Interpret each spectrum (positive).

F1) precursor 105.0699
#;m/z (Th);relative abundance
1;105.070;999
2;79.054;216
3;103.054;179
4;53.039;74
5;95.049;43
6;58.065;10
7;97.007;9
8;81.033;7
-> Ion formula C8H9+; adduct and structure open. Retention 3.0 min.
Fragment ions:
53.039 C4H5+ (loss of C4H4)
79.054 C6H7+ (loss of C2H2)
105.070 C8H9+ (precursor)

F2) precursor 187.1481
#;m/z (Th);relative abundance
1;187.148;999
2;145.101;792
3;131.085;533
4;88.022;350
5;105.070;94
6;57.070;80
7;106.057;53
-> Ion formula C14H19+; adduct and structure open. Retention 3.0 min.
Fragment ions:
57.070 C4H9+
105.070 C8H9+ (loss of C6H10)
131.085 C10H11+ (loss of C4H8)
145.101 C11H13+ (loss of C3H6)
187.148 C14H19+ (precursor)

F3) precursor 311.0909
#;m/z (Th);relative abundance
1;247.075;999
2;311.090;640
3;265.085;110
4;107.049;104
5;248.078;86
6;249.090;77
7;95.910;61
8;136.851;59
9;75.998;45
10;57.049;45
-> Ion formula C18H15O5+; adduct and structure open. Retention 3.2 min.
Fragment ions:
107.049 C7H7O+
247.075 C17H11O2+ (loss of CH2O2 + H2O)
249.090 C17H13O2+ (loss of CH2O3)
265.085 C17H13O3+ (loss of CH2O2)
311.090 C18H15O5+ (precursor)

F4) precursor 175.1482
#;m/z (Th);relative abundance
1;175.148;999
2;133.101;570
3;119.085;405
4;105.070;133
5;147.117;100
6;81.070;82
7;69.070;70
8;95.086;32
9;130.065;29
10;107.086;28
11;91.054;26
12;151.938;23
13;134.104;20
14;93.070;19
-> Ion formula C13H19+; adduct and structure open. Retention 3.2 min.
Fragment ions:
69.070 C5H9+
81.070 C6H9+ (loss of C7H10)
91.054 C7H7+ (loss of C6H12)
95.086 C7H11+ (loss of C6H8)
105.070 C8H9+ (loss of C5H10)
107.086 C8H11+ (loss of C5H8)
119.085 C9H11+ (loss of C4H8)
133.101 C10H13+ (loss of C3H6)
147.117 C11H15+ (loss of C2H4)
175.148 C13H19+ (precursor)
Chance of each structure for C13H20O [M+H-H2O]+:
2,5,5-trimethyl-1,3,6,7-tetrahydronaphthalen-2-ol, CC1(O)CC=C2C(=CCCC2(C)C)C1, p=12%
CC1=CC2=CC(O)CC(C)(C)C2CC1 (in silico), p=3%
not listed, p=85%

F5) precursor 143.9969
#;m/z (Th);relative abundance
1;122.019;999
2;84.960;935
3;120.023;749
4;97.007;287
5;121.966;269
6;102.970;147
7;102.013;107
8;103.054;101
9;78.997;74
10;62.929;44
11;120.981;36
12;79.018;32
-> No annotation. Retention 3.0 min.

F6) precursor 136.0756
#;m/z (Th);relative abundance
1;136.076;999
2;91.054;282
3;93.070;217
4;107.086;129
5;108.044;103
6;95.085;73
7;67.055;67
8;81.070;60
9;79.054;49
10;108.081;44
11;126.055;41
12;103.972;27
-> Ion formula C8H10NO+; adduct and structure open. Retention 3.3 min.
Fragment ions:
67.055 C5H7+ (loss of C3H3NO)
79.054 C6H7+ (loss of C2H3NO)
81.070 C6H9+ (loss of C2HNO)
91.054 C7H7+ (loss of CH3NO)
93.070 C7H9+ (loss of HNCO)
108.044 C6H6NO+ (loss of C2H4)
108.081 C7H10N+ (loss of CO)
136.076 C8H10NO+ (precursor)

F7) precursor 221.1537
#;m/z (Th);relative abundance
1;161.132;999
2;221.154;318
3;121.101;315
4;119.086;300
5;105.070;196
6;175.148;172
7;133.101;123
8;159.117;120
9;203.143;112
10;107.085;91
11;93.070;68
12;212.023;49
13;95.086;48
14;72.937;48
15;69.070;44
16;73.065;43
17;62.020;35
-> Ion formula C14H21O2+; adduct and structure open. Retention 2.9 min.
Fragment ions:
69.070 C5H9+
73.065 C4H9O+
93.070 C7H9+
95.086 C7H11+
105.070 C8H9+
107.085 C8H11+
119.086 C9H11+
121.101 C9H13+
133.101 C10H13+ (loss of C4H8O2)
159.117 C12H15+ (loss of C2H6O2)
161.132 C12H17+ (loss of C2H4O2)
175.148 C13H19+ (loss of CH2O2)
203.143 C14H19O+ (loss of H2O)
221.154 C14H21O2+ (precursor)

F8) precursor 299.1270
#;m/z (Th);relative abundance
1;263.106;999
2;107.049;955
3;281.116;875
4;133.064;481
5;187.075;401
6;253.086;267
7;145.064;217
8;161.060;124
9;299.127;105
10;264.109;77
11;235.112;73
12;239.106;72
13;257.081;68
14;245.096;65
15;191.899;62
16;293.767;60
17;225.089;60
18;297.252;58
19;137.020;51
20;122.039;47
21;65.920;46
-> [M+H]+ of C18H18O4. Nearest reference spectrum Enterolactone, O=C1OCC(Cc2cccc(O)c2)C1Cc1cccc(O)c1; the fit is partial, so an isomer is as likely. Compound class: Furanoid lignans. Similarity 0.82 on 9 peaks. Retention 3.2 min.
Fragment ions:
107.049 C7H7O+
133.064 C9H9O+
145.064 C10H9O+
161.060 C10H9O2+
187.075 C12H11O2+
235.112 C17H15O+ (loss of CH2O2 + H2O)
239.106 C16H15O2+ (loss of C2H4O2)
263.106 C18H15O2+ (loss of 2 H2O)
281.116 C18H17O3+ (loss of H2O)
299.127 C18H19O4+ (precursor)

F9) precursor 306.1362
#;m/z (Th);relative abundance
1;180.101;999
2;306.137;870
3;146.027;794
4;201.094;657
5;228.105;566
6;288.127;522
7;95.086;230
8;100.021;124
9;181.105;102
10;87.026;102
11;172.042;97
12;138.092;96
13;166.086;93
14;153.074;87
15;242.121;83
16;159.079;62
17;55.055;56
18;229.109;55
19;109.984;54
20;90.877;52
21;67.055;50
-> Ion C13H24NO5S+, likely [M+H]+ of C13H23NO5S; structure open. Class: Carboxylic acids and derivatives. Retention 3.3 min.
Fragment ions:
55.055 C4H7+
67.055 C5H7+
87.026 C4H7S+
95.086 C7H11+
100.021 C4H6NS+
138.092 C8H12NO+
146.027 C5H8NO2S+
153.074 C9H13S+
159.079 C11H11O+
166.086 C9H12NO2+
172.042 C7H10NO2S+
180.101 C10H14NO2+
201.094 C10H17O2S+
228.105 C11H18NO2S+ (loss of C2H6O3)
242.121 C12H20NO2S+ (loss of CH2O2 + H2O)
288.127 C13H22NO4S+ (loss of H2O)
306.137 C13H24NO5S+ (precursor)

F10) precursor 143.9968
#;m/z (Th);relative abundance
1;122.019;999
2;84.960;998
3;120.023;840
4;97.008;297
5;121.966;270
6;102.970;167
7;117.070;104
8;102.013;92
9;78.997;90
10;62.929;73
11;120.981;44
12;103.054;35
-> Not annotated. Retention 3.2 min.

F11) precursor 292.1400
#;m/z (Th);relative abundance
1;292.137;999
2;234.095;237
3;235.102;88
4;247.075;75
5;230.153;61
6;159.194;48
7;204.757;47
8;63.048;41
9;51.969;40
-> Not annotated. Retention 3.2 min.

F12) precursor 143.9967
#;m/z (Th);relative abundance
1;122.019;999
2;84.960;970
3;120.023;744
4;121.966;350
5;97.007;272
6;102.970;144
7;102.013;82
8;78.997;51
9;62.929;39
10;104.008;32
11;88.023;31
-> Unknown. Retention 3.4 min.

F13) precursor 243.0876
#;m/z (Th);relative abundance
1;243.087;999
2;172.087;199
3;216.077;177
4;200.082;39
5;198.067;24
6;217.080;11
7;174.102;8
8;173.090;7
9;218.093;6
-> lumichrome, C12H10N4O2, [M+H]+, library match (level 2). SMILES Cc1cc2nc3nc(O)nc(O)c3nc2cc1C. Compound class: Pteridines and derivatives. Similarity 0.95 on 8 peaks. Retention 3.2 min.
Fragment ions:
172.087 C10H10N3+ (loss of C2HNO2)
198.067 C11H8N3O+ (loss of CH3NO)
200.082 C11H10N3O+ (loss of HNCO)
216.077 C11H10N3O2+ (loss of HCN)
243.087 C12H11N4O2+ (precursor)

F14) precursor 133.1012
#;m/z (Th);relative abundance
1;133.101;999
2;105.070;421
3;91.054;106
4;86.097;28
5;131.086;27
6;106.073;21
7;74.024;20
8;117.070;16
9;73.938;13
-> Ion formula C10H13+; adduct and structure open. Retention 3.2 min.
Fragment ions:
91.054 C7H7+ (loss of C3H6)
105.070 C8H9+ (loss of C2H4)
133.101 C10H13+ (precursor)

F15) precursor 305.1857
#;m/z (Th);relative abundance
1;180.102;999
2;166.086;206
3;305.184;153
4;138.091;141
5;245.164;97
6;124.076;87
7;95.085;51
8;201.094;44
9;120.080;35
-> Ion formula C17H25N2O3+; adduct and structure open. Retention 3.3 min.
Fragment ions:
95.085 C7H11+
124.076 C7H10NO+
138.091 C8H12NO+
166.086 C9H12NO2+
180.102 C10H14NO2+
245.164 C15H21N2O+ (loss of C2H4O2)
305.184 C17H25N2O3+ (precursor)

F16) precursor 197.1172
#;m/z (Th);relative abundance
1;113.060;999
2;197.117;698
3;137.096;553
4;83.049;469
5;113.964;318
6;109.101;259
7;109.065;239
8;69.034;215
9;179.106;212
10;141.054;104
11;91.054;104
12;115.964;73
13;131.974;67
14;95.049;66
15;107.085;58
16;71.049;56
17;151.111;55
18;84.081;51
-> Ion formula C11H17O3+; adduct and structure open. Retention 3.0 min.
Fragment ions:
69.034 C4H5O+
71.049 C4H7O+
83.049 C5H7O+
91.054 C7H7+
95.049 C6H7O+
107.085 C8H11+ (loss of C3H6O3)
109.065 C7H9O+ (loss of C4H8O2)
109.101 C8H13+ (loss of C3H4O3)
113.060 C6H9O2+ (loss of C5H8O)
137.096 C9H13O+ (loss of C2H4O2)
141.054 C7H9O3+ (loss of C4H8)
151.111 C10H15O+ (loss of CH2O2)
179.106 C11H15O2+ (loss of H2O)
197.117 C11H17O3+ (precursor)

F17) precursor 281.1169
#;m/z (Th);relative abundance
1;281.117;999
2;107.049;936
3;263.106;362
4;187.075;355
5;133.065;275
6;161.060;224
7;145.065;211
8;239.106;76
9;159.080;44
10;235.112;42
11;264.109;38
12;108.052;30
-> Ion formula C18H17O3+; adduct and structure open. Retention 3.2 min.
Fragment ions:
107.049 C7H7O+
133.065 C9H9O+
145.065 C10H9O+
159.080 C11H11O+
161.060 C10H9O2+
187.075 C12H11O2+ (loss of C6H6O)
235.112 C17H15O+ (loss of CH2O2)
239.106 C16H15O2+ (loss of C2H2O)
263.106 C18H15O2+ (loss of H2O)
281.117 C18H17O3+ (precursor)

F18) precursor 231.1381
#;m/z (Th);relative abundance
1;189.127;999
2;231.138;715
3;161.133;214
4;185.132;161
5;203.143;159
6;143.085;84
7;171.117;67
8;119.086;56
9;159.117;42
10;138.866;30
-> Ion formula C15H19O2+; adduct and structure open. Retention 3.0 min.
Fragment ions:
119.086 C9H11+
143.085 C11H11+ (loss of C4H8O2)
159.117 C12H15+ (loss of C3H4O2)
161.133 C12H17+ (loss of C3H2O2)
171.117 C13H15+ (loss of C2H4O2)
185.132 C14H17+ (loss of CH2O2)
189.127 C13H17O+ (loss of C2H2O)
203.143 C14H19O+ (loss of CO)
231.138 C15H19O2+ (precursor)

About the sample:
Organism or sample type: Rattus norvegicus
Mass spectrometer: Q Exactive
Preparation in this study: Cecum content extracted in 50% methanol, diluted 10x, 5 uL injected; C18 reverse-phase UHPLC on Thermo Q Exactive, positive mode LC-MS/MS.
Extract: 50% MeOH
Material: cecum
Method: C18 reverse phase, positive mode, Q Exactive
Setting: site MI
Dataset: CMI - SEED - Cecum Metabolomics
